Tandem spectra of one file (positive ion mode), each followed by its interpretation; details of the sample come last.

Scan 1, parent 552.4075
(104.1078, 9) <C5H14NO+> | (123.0402, 6) | (165.0321, 2) <C5H10O4P+> | (184.0743, 10) | (184.8844, 3) | (185.1284, 4) | (211.1293, 3) | (258.1063, 2) | (270.1365, 5) <C14H23O3P+•> | (296.2182, 3) | (313.2724, 1) <C19H37O3+> | (467.1827, 2) | (534.3940, 8) <C28H57NO6P+ (H2O lost)> | (535.3889, 3) | (535.4586, 3) | (552.4007, 100) <C28H59NO7P+ precursor>
-> Level 3: LPC 20:0 | C28H58NO7P | [M+H]+. Observed at 287 s.

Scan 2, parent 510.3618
(62.0612, 37) | (74.0678, 10) | (168.0986, 11) | (216.0652, 13) | (258.1539, 3) | (300.2869, 8) | (333.2389, 7) | (369.3370, 100) <C23H45O3+> | (370.3431, 7) | (433.3476, 9) | (449.2980, 12) | (492.3474, 17) <C25H51NO6P+ (H2O lost)> | (493.3776, 15) | (494.4104, 16)
-> [M+H]+ of LPE 20:0, C25H52NO7P (rule-based lipid annotation). Branching and the place of the chain on the backbone are not determined. Observed at 290 s.

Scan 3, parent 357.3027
(67.0541, 99) | (67.0780, 5) | (69.0917, 23) | (73.0461, 43) | (79.0517, 11) | (81.0686, 16) | (83.0859, 32) <C6H11+> | (95.0865, 79) <C7H11+> | (96.0870, 28) | (97.0634, 8) | (97.1024, 40) | (107.0853, 39) <C8H11+> | (109.0999, 63) | (111.0810, 23) <C7H11O+> | (112.0458, 9) | (121.1008, 88) <C9H13+> | (123.1164, 16) <C9H15+> | (135.1177, 100) <C10H15+> | (137.0547, 36) | (149.1351, 19) | (181.1575, 17) | (209.0760, 14) | (247.2451, 12) | (265.2514, 8) <C18H33O+ (C3H8O3 lost)> | (339.2888, 29) <C21H39O3+ (H2O lost)>
-> [M+H]+ of C21H40O4. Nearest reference: MG 18:1; the fit is partial. Class: monoacylglycerol. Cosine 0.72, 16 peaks. Observed at 258 s.

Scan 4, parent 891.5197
(333.2201, 10) | (350.7073, 19) | (385.2717, 16) | (505.2298, 19) <C25H39NaO7P+> | (507.2454, 25) <C25H41NaO7P+> | (582.0148, 7) | (725.2792, 12) | (873.5013, 7) <C50H75NaO9P+ (H2O lost)> | (875.5263, 7) | (891.5117, 100) <C50H77NaO10P+ precursor>
-> Composition C50H77NaO10P+; not identified further. Likely class: Glycerophospholipids. Another ion of the same compound would help confirm this. Observed at 318 s.

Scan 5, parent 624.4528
(97.1033, 5) | (141.0163, 7) | (165.0906, 89) <C10H13O2+> | (166.0952, 10) | (222.1278, 8) <C16H16N+> | (325.1673, 4) | (351.2211, 3) | (393.0652, 2) | (431.3878, 100) <C29H51O2+> | (432.3913, 15) | (589.5618, 3) | (607.4130, 3) | (624.4521, 12) <C35H62NO8+ precursor>
-> Ion C35H62NO8+, likely [M+NH4]+ of C35H58O8; structure open. Likely class: Prenol lipids. Observed at 276 s.
Possible structures for C35H58O8 [M+NH4]+ (probability): Cc1c(C)c2c(c(C)c1OC1OC(C(=O)O)C(O)C(O)C1O)CCC(C)(CCCC(C)CCCC(C)CCCC(C)C)O2 (in silico), p=21% | other, p=79%

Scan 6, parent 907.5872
(62.0598, 26) <C2H8NO+> | (216.0620, 3) | (282.2741, 5) | (283.2819, 6) | (313.2729, 15) <C19H37O3+> | (314.2735, 6) | (393.2424, 11) | (436.2807, 32) <C21H43NO6P+> | (437.2830, 15) | (437.3306, 3) | (454.2924, 100) | (455.2986, 10) | (518.3101, 5) <C22H49NO10P+> | (551.3779, 2) | (660.4169, 2)
-> Composition C42H89N2O14P2+; not identified further. Likely class: Glycerophospholipids. Observed at 221 s.

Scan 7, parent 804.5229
(86.0947, 10) | (87.0420, 5) | (91.0535, 4) <C7H7+> | (146.9816, 4) <C2H5NaO4P+> | (185.0765, 8) | (327.2259, 8) | (411.2455, 3) | (554.9897, 4) | (621.4464, 39) | (622.4524, 4) | (729.4424, 5) <C40H67NaO8P+ (C3H9NO lost)> | (744.3519, 7) | (745.4401, 64) <C40H67NaO9P+ (C3H9N lost)> | (746.4444, 4) | (786.5354, 3) | (787.5683, 4) | (804.5109, 100) <C43H76NNaO9P+ precursor>
-> Ion C43H76NNaO9P+, likely [M+Na]+ of C43H76NO9P; structure open. Likely class: Glycerophospholipids. Observed at 285 s.

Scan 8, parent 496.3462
(69.0697, 17) <C5H9+> | (73.0471, 7) | (86.0954, 23) <C5H12N+> | (89.0606, 7) | (104.1068, 100) <C5H14NO+> | (125.0006, 8) <C2H6O4P+> | (133.0860, 20) | (163.0606, 20) | (177.1074, 6) | (181.0782, 7) | (184.0728, 63) <C5H15NO4P+> | (197.1537, 3) | (223.0636, 13) | (237.0797, 16) | (239.0730, 21) | (249.2527, 3) | (283.0526, 12) | (341.0190, 9) | (342.0208, 12) | (344.0131, 9) | (358.0563, 6) | (478.3532, 4) | (496.3534, 3)
-> Level 3: LPC 16:0 | C24H50NO7P | [M+H]+. Observed at 254 s.

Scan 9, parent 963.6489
(62.0604, 21) <C2H8NO+> | (198.0504, 5) | (341.3053, 12) | (421.2734, 4) | (464.3134, 21) | (482.3234, 100) | (483.3249, 7) | (527.2812, 2) | (532.3774, 2)
-> Composition C46H97N2O14P2+; not identified further. Likely class: Glycerophospholipids. Observed at 254 s.

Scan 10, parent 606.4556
(73.0450, 5) | (104.1074, 87) <C5H14NO+> | (105.1104, 11) | (184.0730, 100) <C5H15NO4P+> | (267.0613, 11) <C9H16O7P+> | (339.2864, 18) | (427.4250, 4) | (429.0844, 3) | (524.9047, 3) | (529.3632, 5) <C29H54O6P+ (C3H11NO lost)> | (531.2872, 3) | (574.4851, 7) | (588.4356, 14) <C32H63NO6P+ (H2O lost)> | (606.4512, 66) <C32H65NO7P+ precursor>
-> LPC 24:1, C32H64NO7P, [M+H]+; lysophosphatidylcholine by its class-specific fragments. Observed at 321 s.

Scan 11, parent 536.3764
(60.0560, 8) | (85.0301, 7) | (101.0589, 8) <C5H9O2+> | (104.1059, 14) <C5H14NO+> | (105.1124, 3) | (184.0749, 22) <C12H10NO+> | (193.0819, 4) | (207.0316, 4) | (209.1297, 8) <C9H22O3P+> | (223.0622, 27) | (246.2513, 15) | (266.9925, 7) | (281.0536, 3) | (339.2795, 3) | (355.0707, 44) | (357.3016, 2) | (371.1007, 33) | (391.2805, 4) | (429.0945, 3) | (518.3582, 9) <C27H53NO6P+ (H2O lost)> | (519.1391, 4) | (536.3698, 100) <C27H55NO7P+ precursor>
-> Level 3: LPC 19:1 | C27H54NO7P | [M+H]+. Observed at 238 s.

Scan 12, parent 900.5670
(107.0851, 2) | (339.2893, 14) <C21H39O3+> | (623.5040, 100) | (624.5048, 14)
-> Level 3: PI 38:6 | C47H79O13P | [M+NH4]+. Observed at 324 s.

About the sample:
Mass spectrometer: 6560 Q-TOF LC/MS
Study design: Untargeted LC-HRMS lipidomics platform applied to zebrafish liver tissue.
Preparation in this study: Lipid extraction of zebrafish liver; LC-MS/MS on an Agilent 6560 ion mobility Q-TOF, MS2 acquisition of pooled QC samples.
Run type: pooled QC
Project: Lipidomics of zebrafish liver tissues
MassIVE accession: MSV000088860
